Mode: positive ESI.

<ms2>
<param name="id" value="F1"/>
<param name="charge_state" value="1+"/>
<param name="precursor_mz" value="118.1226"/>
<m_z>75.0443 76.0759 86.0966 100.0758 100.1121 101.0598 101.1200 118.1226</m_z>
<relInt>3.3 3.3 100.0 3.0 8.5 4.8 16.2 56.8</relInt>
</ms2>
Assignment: Ion C6H16NO+, likely [M+H]+ of C6H15NO; structure open. Confidence 0.76. Observed at 24 s.
Candidates for C6H15NO [M+H]+, with the chance of each: N,N-diethylethanamine oxide, CC[N+]([O-])(CC)CC 0.23 | N-propylpropan-1-amine oxide, CCC[NH+]([O-])CCC 0.06 | not listed 0.71
Assigned peaks: 86.0966: C5H12N+ loss of CH4O | 100.1121: C6H14N+ loss of H2O | 118.1226: C6H16NO+ (precursor)

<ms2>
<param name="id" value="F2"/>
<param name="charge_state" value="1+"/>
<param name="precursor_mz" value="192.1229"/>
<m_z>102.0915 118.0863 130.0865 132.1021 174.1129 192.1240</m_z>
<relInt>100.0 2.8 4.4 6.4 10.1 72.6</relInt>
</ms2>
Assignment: Ion C8H18NO4+, likely [M+H]+ of C8H17NO4; structure open. Confidence 0.88. Observed at 27 s.
Candidates for C8H17NO4 [M+H]+, with the chance of each: 3-[2-[2-hydroxyethyl(methyl)amino]ethoxy]propanoic acid, CN(CCO)CCOCCC(=O)O 0.12 | not listed 0.88
Assigned peaks: 102.0915: C5H12NO+ loss of C3H6O3 | 130.0865: C6H12NO2+ loss of C2H6O2 | 132.1021: C6H14NO2+ loss of C2H4O2 | 174.1129: C8H16NO3+ loss of H2O | 192.1240: C8H18NO4+ (precursor)

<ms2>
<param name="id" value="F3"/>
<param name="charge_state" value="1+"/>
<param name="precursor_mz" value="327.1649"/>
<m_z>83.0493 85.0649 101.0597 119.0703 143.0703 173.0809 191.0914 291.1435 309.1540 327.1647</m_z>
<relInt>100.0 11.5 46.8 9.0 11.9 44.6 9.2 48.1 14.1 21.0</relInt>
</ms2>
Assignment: Ion C13H27O9+, likely [M+H]+ of C13H26O9; structure open. Confidence 0.90. Observed at 30 s.
Assigned peaks: 83.0493: C5H7O+ | 85.0649: C5H9O+ | 101.0597: C5H9O2+ | 119.0703: C5H11O3+ | 143.0703: C7H11O3+ loss of C6H16O6 | 173.0809: C8H13O4+ loss of C5H14O5 | 191.0914: C8H15O5+ loss of C5H12O4 | 291.1435: C13H23O7+ loss of 2 H2O | 309.1540: C13H25O8+ loss of H2O | 327.1647: C13H27O9+ (precursor)

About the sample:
Organism: Homo sapiens
MS platform: Q Exactive
Sample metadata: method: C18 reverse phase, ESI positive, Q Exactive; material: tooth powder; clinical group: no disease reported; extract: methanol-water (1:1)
Title: phase2 1000 teeth
Tags: Teeth, Stains
MassIVE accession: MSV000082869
